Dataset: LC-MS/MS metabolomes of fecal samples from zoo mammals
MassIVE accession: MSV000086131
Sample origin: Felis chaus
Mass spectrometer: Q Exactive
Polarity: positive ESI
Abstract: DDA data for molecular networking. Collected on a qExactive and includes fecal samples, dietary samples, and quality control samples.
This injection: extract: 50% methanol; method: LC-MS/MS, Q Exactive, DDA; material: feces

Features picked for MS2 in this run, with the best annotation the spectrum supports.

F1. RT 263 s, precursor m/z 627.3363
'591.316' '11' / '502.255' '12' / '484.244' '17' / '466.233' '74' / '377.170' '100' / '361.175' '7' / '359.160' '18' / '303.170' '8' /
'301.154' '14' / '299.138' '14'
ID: Ion C33H47N4O8+, likely [M+H]+ of C33H46N4O8; structure open. Class: Tetrapyrroles and derivatives.
Peak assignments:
- 299.138 C17H19N2O3+
- 301.154 C17H21N2O3+
- 303.170 C17H23N2O3+
- 359.160 C19H23N2O5+
- 361.175 C19H25N2O5+
- 377.170 C19H25N2O6+
- 466.233 C26H32N3O5+
- 484.244 C26H34N3O6+
- 502.255 C26H36N3O7+
- 591.316 C33H43N4O6+

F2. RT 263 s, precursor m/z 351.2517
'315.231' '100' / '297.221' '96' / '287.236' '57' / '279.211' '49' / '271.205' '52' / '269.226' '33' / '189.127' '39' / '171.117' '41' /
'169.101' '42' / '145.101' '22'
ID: Ion C21H35O4+, likely [M+H]+ of C21H34O4; structure open.
Peak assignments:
- 145.101 C11H13+
- 169.101 C13H13+
- 171.117 C13H15+
- 189.127 C13H17O+
- 269.226 C20H29+
- 271.205 C19H27O+
- 279.211 C21H27+
- 287.236 C20H31O+
- 297.221 C21H29O+
- 315.231 C21H31O2+

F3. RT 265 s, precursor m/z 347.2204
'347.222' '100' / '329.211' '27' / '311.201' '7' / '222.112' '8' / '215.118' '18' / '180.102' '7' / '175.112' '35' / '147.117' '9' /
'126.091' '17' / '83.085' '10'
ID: Composition C21H31O4+; not identified further.
Peak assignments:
- 83.085 C6H11+
- 147.117 C11H15+
- 175.112 C12H15O+
- 311.201 C21H27O2+
- 329.211 C21H29O3+
- 347.222 precursor
Possible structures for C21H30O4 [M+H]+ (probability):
- Carneic acid G, CC(=CCO)C1C(C)=CC2CC(O)CC(C)C2C1C=CC=CC(=O)O, p=0.08
- CC12OCC3OC4(O1)C1CC=C5CC(O)CCC5(C)C1CCC4(C)C32, p=0.06
- CC12CCC(O)CC1=CCC1C2C(=O)CC2(C)C(C(=O)CO)CCC12, p=0.06
- Carneic acid b, CC(=CCO)C1C(C)=CC2C(O)CCC(C)C2C1C=CC=CC(=O)O, p=0.06
- something else, p=0.74

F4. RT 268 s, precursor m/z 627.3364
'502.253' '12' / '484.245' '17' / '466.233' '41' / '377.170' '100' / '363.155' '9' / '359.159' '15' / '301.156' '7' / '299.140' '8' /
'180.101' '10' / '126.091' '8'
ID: Ion C33H47N4O8+, likely [M+H]+ of C33H46N4O8; structure open. Class: Tetrapyrroles and derivatives.
Peak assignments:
- 126.091 C7H12NO+
- 180.101 C10H14NO2+
- 359.159 C19H23N2O5+
- 363.155 C18H23N2O6+
- 377.170 C19H25N2O6+
- 466.233 C26H32N3O5+
- 484.245 C26H34N3O6+

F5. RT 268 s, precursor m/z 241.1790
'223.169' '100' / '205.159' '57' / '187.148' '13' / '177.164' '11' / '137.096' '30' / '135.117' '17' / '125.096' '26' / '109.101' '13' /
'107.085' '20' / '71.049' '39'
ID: Ion C14H25O3+, likely [M+H]+ of C14H24O3; structure open.
Peak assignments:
- 71.049 C4H7O+
- 107.085 C8H11+
- 109.101 C8H13+
- 125.096 C8H13O+
- 135.117 C10H15+
- 137.096 C9H13O+
- 177.164 C13H21+
- 187.148 C14H19+
- 205.159 C14H21O+
- 223.169 C14H23O2+

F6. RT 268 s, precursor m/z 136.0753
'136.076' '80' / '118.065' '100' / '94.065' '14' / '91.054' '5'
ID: Composition C8H10NO+; not identified further.
Peak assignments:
- 91.054 C7H7+
- 94.065 C6H8N+
- 118.065 C8H8N+
- 136.076 precursor

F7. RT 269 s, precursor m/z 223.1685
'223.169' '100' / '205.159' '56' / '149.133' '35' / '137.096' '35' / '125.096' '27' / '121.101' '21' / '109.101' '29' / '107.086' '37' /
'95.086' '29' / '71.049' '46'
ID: Composition C14H23O2+; not identified further.
Peak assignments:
- 71.049 C4H7O+
- 95.086 C7H11+
- 107.086 C8H11+
- 109.101 C8H13+
- 121.101 C9H13+
- 125.096 C8H13O+
- 137.096 C9H13O+
- 149.133 C11H17+
- 205.159 C14H21O+
- 223.169 precursor

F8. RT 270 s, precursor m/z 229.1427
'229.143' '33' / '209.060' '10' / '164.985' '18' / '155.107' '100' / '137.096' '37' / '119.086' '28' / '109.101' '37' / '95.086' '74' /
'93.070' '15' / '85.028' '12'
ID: Ion C12H21O4+, likely [M+H]+ of C12H20O4; structure open.
Peak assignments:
- 85.028 C4H5O2+
- 93.070 C7H9+
- 95.086 C7H11+
- 109.101 C8H13+
- 119.086 C9H11+
- 137.096 C9H13O+
- 155.107 C9H15O2+
- 229.143 precursor

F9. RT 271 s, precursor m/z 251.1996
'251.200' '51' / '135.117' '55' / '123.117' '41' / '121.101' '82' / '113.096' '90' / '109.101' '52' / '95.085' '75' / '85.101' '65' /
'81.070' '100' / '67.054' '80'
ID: Composition C16H27O2+; not identified further.
Peak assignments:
- 67.054 C5H7+
- 81.070 C6H9+
- 85.101 C6H13+
- 95.085 C7H11+
- 109.101 C8H13+
- 113.096 C7H13O+
- 121.101 C9H13+
- 123.117 C9H15+
- 135.117 C10H15+
- 251.200 precursor

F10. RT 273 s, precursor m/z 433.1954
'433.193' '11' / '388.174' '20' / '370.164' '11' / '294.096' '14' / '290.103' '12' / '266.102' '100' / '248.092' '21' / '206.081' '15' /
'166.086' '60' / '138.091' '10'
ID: Composition C22H29N2O7+; not identified further.
Peak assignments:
- 138.091 C8H12NO+
- 166.086 C9H12NO2+
- 206.081 C11H12NO3+
- 248.092 C13H14NO4+
- 266.102 C13H16NO5+
- 290.103 C15H16NO5+
- 370.164 C21H24NO5+
- 388.174 C21H26NO6+
- 433.193 precursor

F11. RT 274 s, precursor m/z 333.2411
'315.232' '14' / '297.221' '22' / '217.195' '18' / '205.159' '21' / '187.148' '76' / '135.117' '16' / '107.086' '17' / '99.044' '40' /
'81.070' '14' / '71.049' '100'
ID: Composition C21H33O3+; not identified further.
Peak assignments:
- 71.049 C4H7O+
- 81.070 C6H9+
- 99.044 C5H7O2+
- 107.086 C8H11+
- 135.117 C10H15+
- 187.148 C14H19+
- 205.159 C14H21O+
- 217.195 C16H25+
- 297.221 C21H29O+
- 315.232 C21H31O2+

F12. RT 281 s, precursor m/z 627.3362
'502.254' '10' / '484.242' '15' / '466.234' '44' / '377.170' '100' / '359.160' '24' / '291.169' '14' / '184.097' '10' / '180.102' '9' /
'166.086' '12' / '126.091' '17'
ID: Ion C33H47N4O8+, likely [M+H]+ of C33H46N4O8; structure open. Class: Tetrapyrroles and derivatives.
Peak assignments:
- 126.091 C7H12NO+
- 166.086 C9H12NO2+
- 180.102 C10H14NO2+
- 184.097 C9H14NO3+
- 359.160 C19H23N2O5+
- 377.170 C19H25N2O6+
- 466.234 C26H32N3O5+
- 502.254 C26H36N3O7+

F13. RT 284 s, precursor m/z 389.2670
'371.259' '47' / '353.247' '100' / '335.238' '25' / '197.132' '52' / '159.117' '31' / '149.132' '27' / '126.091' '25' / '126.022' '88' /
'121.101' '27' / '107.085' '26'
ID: Composition C24H37O4+; not identified further.
Peak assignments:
- 107.085 C8H11+
- 121.101 C9H13+
- 149.132 C11H17+
- 159.117 C12H15+
- 197.132 C15H17+
- 335.238 C24H31O+
- 353.247 C24H33O2+
- 371.259 C24H35O3+

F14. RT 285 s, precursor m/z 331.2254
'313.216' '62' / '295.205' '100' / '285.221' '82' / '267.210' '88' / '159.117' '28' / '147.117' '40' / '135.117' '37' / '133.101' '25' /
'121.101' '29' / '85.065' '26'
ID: Ion C21H31O3+, likely [M+H]+ of C21H30O3; structure open.
Peak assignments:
- 85.065 C5H9O+
- 121.101 C9H13+
- 133.101 C10H13+
- 135.117 C10H15+
- 147.117 C11H15+
- 159.117 C12H15+
- 267.210 C20H27+
- 285.221 C20H29O+
- 295.205 C21H27O+
- 313.216 C21H29O2+

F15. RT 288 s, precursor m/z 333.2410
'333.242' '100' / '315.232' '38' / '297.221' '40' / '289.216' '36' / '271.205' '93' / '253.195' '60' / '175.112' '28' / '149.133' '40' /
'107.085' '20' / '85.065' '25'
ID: Ion C21H33O3+, likely [M+H]+ of C21H32O3; structure open.
Peak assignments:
- 85.065 C5H9O+
- 107.085 C8H11+
- 149.133 C11H17+
- 175.112 C12H15O+
- 253.195 C19H25+
- 271.205 C19H27O+
- 289.216 C19H29O2+
- 297.221 C21H29O+
- 315.232 C21H31O2+
- 333.242 precursor
Possible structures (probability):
- Alfaxalone, CC(=O)C1CCC2C3CCC4CC(O)CCC4(C)C3C(=O)CC12C as [M+H]+, p=0.13
- Pregnanetriolone, CC(O)C1(O)CCC2C3CCC4CC(O)CCC4(C)C3C(=O)CC21C as [M+H-H2O]+, p=0.13
- CC1OC2C(=O)C3C(CCC4CC(O)CCC43C)C3CCC1C23C as [M+H]+, p=0.09
- CC(=O)C1CCC2C3CCC4CCC(O)CC4(C)C3C(=O)CC12C as [M+H]+, p=0.04
- something else, p=0.61

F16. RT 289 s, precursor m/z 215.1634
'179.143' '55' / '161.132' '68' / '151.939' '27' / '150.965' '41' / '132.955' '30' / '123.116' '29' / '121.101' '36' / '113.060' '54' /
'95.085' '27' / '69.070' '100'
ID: Composition C12H23O3+; not identified further.
Peak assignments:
- 69.070 C5H9+
- 95.085 C7H11+
- 113.060 C6H9O2+
- 121.101 C9H13+
- 123.116 C9H15+
- 161.132 C12H17+
- 179.143 C12H19O+

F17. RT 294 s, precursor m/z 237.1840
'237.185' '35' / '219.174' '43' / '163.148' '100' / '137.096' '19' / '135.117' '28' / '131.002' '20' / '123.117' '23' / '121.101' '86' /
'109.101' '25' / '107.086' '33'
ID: Composition C15H25O2+; not identified further.
Peak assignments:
- 107.086 C8H11+
- 109.101 C8H13+
- 121.101 C9H13+
- 123.117 C9H15+
- 135.117 C10H15+
- 137.096 C9H13O+
- 163.148 C12H19+
- 219.174 C15H23O+
- 237.185 precursor

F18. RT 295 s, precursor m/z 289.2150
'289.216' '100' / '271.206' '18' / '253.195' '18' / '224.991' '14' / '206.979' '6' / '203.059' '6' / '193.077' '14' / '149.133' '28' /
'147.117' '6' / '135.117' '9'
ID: Composition C19H29O2+; not identified further.
Peak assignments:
- 135.117 C10H15+
- 147.117 C11H15+
- 149.133 C11H17+
- 253.195 C19H25+
- 271.206 C19H27O+
- 289.216 precursor

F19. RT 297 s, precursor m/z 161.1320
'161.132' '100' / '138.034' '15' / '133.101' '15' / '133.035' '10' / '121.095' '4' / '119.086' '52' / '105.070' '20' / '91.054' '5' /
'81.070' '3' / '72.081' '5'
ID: Composition C12H17+; not identified further.
Peak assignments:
- 81.070 C6H9+
- 91.054 C7H7+
- 105.070 C8H9+
- 119.086 C9H11+
- 133.101 C10H13+
- 161.132 precursor

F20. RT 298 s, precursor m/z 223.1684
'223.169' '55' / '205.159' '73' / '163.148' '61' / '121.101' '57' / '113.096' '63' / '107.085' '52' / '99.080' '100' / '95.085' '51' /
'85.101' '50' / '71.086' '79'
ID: Composition C14H23O2+; not identified further.
Peak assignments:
- 71.086 C5H11+
- 85.101 C6H13+
- 95.085 C7H11+
- 99.080 C6H11O+
- 107.085 C8H11+
- 113.096 C7H13O+
- 121.101 C9H13+
- 163.148 C12H19+
- 205.159 C14H21O+
- 223.169 precursor

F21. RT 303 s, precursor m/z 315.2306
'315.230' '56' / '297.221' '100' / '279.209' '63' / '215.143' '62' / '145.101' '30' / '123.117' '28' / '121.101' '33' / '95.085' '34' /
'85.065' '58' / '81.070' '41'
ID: Composition C21H31O2+; not identified further.
Peak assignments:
- 81.070 C6H9+
- 85.065 C5H9O+
- 95.085 C7H11+
- 121.101 C9H13+
- 123.117 C9H15+
- 145.101 C11H13+
- 215.143 C15H19O+
- 297.221 C21H29O+
- 315.230 precursor
Possible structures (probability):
- Alfaxalone, CC(=O)C1CCC2C3CCC4CC(O)CCC4(C)C3C(=O)CC12C as [M+H-H2O]+, p=0.46
- 7alpha-hydroxypregnenolone, CC(=O)C1CCC2C3C(O)C=C4CC(O)CCC4(C)C3CCC12C as [M+H-H2O]+, p=0.11
- CC(=O)C1CCC2C3CC(O)C4CC(O)CCC4(C)C3=CCC12C as [M+H-H2O]+, p=0.08
- 5beta-pregn-11-ene-3,20-dione, CC(=O)C1CCC2C3CCC4CC(=O)CCC4(C)C3C=CC12C as [M+H]+, p=0.05
- CC(=O)C1CCC2C3CC4OC45CC(O)CCC5(C)C3CCC12C as [M+H-H2O]+, p=0.04
- something else, p=0.26

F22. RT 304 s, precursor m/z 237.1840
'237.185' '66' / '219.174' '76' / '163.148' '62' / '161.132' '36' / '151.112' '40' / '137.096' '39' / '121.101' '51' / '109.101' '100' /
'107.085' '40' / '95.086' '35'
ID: Composition C15H25O2+; not identified further.
Peak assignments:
- 95.086 C7H11+
- 107.085 C8H11+
- 109.101 C8H13+
- 121.101 C9H13+
- 137.096 C9H13O+
- 151.112 C10H15O+
- 161.132 C12H17+
- 163.148 C12H19+
- 219.174 C15H23O+
- 237.185 precursor

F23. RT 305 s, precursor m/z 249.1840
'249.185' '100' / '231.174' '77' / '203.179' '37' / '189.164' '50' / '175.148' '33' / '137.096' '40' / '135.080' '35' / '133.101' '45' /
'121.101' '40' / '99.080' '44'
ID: Composition C16H25O2+; not identified further.
Peak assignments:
- 99.080 C6H11O+
- 121.101 C9H13+
- 133.101 C10H13+
- 135.080 C9H11O+
- 137.096 C9H13O+
- 175.148 C13H19+
- 189.164 C14H21+
- 203.179 C15H23+
- 231.174 C16H23O+
- 249.185 precursor

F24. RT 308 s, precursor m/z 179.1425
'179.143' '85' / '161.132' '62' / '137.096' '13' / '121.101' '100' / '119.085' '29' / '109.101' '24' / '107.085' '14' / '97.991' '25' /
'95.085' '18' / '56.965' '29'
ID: Composition C12H19O+; not identified further.
Peak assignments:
- 95.085 C7H11+
- 107.085 C8H11+
- 109.101 C8H13+
- 119.085 C9H11+
- 121.101 C9H13+
- 137.096 C9H13O+
- 161.132 C12H17+
- 179.143 precursor

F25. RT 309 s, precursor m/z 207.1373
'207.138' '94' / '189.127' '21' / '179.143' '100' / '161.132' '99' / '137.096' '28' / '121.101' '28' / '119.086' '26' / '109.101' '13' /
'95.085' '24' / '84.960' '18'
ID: Composition C13H19O2+; not identified further.
Peak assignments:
- 95.085 C7H11+
- 109.101 C8H13+
- 119.086 C9H11+
- 121.101 C9H13+
- 137.096 C9H13O+
- 161.132 C12H17+
- 179.143 C12H19O+
- 189.127 C13H17O+
- 207.138 precursor

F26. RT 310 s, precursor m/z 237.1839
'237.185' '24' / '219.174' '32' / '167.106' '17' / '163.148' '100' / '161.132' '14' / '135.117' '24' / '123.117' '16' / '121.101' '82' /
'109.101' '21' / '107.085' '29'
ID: Composition C15H25O2+; not identified further.
Peak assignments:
- 107.085 C8H11+
- 109.101 C8H13+
- 121.101 C9H13+
- 123.117 C9H15+
- 135.117 C10H15+
- 161.132 C12H17+
- 163.148 C12H19+
- 167.106 C10H15O2+
- 219.174 C15H23O+
- 237.185 precursor

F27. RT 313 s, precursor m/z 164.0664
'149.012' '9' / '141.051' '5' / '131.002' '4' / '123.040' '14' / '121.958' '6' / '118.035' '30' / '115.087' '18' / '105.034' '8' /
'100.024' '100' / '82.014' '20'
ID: No annotation.

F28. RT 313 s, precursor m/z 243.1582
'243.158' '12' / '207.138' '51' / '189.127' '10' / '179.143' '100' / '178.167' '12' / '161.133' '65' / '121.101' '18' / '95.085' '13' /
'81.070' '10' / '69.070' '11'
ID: Ion C13H23O4+, likely [M+H]+ of C13H22O4; structure open.
Peak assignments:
- 69.070 C5H9+
- 81.070 C6H9+
- 95.085 C7H11+
- 121.101 C9H13+
- 161.133 C12H17+
- 179.143 C12H19O+
- 189.127 C13H17O+
- 207.138 C13H19O2+
- 243.158 precursor

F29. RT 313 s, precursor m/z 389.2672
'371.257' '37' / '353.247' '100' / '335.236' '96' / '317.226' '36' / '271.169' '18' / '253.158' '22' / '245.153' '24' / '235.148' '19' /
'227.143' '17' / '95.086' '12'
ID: Composition C24H37O4+; not identified further. Class: Steroids and steroid derivatives.
Peak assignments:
- 95.086 C7H11+
- 227.143 C16H19O+
- 245.153 C16H21O2+
- 271.169 C18H23O2+
- 317.226 C24H29+
- 335.236 C24H31O+
- 353.247 C24H33O2+
- 371.257 C24H35O3+

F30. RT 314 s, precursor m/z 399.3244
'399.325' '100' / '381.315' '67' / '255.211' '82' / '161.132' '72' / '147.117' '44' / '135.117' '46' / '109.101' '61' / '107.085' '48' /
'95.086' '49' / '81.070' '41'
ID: Composition C27H43O2+; not identified further. Class: Prenol lipids.
Peak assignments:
- 81.070 C6H9+
- 95.086 C7H11+
- 107.085 C8H11+
- 109.101 C8H13+
- 135.117 C10H15+
- 147.117 C11H15+
- 161.132 C12H17+
- 255.211 C19H27+
- 381.315 C27H41O+
- 399.325 precursor

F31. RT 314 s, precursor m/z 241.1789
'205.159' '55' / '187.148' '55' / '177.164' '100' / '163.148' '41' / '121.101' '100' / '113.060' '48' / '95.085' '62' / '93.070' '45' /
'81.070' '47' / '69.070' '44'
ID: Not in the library, but it fragments like 2-(7-hydroxy-6-methyloctyl)-2H-furan-5-one (CC(O)C(C)CCCCCC1C=CC(=O)O1) offset by +14.0157 = +CH2. So [M+H]+ of C14H24O3. Reads as one more CH2 (methylated form or homolog). The scaffold is a hypothesis.
Peak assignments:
- 69.070 C5H9+
- 81.070 C6H9+
- 93.070 C7H9+
- 95.085 C7H11+
- 121.101 C9H13+
- 163.148 C12H19+
- 177.164 C13H21+
- 187.148 C14H19+
- 205.159 C14H21O+

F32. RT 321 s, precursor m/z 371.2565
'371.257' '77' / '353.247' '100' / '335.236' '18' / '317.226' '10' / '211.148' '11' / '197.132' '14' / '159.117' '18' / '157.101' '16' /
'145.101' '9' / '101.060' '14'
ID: Composition C24H35O3+; not identified further. Class: Steroids and steroid derivatives.
Peak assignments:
- 101.060 C5H9O2+
- 145.101 C11H13+
- 157.101 C12H13+
- 159.117 C12H15+
- 197.132 C15H17+
- 211.148 C16H19+
- 317.226 C24H29+
- 335.236 C24H31O+
- 353.247 C24H33O2+
- 371.257 precursor

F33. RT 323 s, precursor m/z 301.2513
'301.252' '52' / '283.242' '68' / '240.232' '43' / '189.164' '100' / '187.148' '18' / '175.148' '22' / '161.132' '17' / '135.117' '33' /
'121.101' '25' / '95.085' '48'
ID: Composition C21H33O+; not identified further. Class: Steroids and steroid derivatives.
Peak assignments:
- 95.085 C7H11+
- 121.101 C9H13+
- 135.117 C10H15+
- 161.132 C12H17+
- 175.148 C13H19+
- 187.148 C14H19+
- 189.164 C14H21+
- 283.242 C21H31+
- 301.252 precursor

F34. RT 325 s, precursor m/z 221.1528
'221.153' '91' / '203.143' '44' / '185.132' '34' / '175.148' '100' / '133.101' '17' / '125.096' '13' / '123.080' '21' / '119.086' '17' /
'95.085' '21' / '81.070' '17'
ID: Composition C14H21O2+; not identified further.
Peak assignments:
- 81.070 C6H9+
- 95.085 C7H11+
- 119.086 C9H11+
- 123.080 C8H11O+
- 125.096 C8H13O+
- 133.101 C10H13+
- 175.148 C13H19+
- 185.132 C14H17+
- 203.143 C14H19O+
- 221.153 precursor

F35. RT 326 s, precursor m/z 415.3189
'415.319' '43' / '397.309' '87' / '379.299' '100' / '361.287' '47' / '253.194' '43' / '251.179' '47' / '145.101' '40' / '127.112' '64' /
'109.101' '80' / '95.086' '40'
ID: Composition C27H43O3+; not identified further. Class: Steroids and steroid derivatives.
Peak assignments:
- 95.086 C7H11+
- 109.101 C8H13+
- 127.112 C8H15O+
- 145.101 C11H13+
- 253.194 C19H25+
- 379.299 C27H39O+
- 415.319 precursor

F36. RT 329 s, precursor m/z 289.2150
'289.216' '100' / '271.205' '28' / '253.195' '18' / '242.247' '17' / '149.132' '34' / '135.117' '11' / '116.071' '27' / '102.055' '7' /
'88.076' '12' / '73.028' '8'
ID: Composition C19H29O2+; not identified further.
Peak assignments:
- 73.028 C3H5O2+
- 135.117 C10H15+
- 149.132 C11H17+
- 253.195 C19H25+
- 271.205 C19H27O+
- 289.216 precursor
Possible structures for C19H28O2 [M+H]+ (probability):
- CC12CCCC1C1CCC3=CC(=O)C(O)CC3(C)C1CC2, p=0.19
- CC12CCC3C(CCC4CCCCC43C)C1CC(=O)C2=O, p=0.08
- CC12CCCC1C1CCC3CCC(=O)C(=O)C3(C)C1CC2, p=0.05
- something else, p=0.68

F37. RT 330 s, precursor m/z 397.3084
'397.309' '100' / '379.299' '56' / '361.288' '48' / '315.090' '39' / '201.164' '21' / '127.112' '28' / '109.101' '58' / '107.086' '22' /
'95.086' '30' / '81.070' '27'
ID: Composition C27H41O2+; not identified further. Class: Steroids and steroid derivatives.
Peak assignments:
- 81.070 C6H9+
- 95.086 C7H11+
- 107.086 C8H11+
- 109.101 C8H13+
- 127.112 C8H15O+
- 201.164 C15H21+
- 361.288 C27H37+
- 379.299 C27H39O+
- 397.309 precursor

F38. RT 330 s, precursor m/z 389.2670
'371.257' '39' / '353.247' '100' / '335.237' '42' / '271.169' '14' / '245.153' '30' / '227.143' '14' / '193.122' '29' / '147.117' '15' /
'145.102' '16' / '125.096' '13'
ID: Composition C24H37O4+; not identified further. Class: Steroids and steroid derivatives.
Peak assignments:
- 125.096 C8H13O+
- 145.102 C11H13+
- 147.117 C11H15+
- 193.122 C12H17O2+
- 227.143 C16H19O+
- 245.153 C16H21O2+
- 271.169 C18H23O2+
- 335.237 C24H31O+
- 353.247 C24H33O2+
- 371.257 C24H35O3+
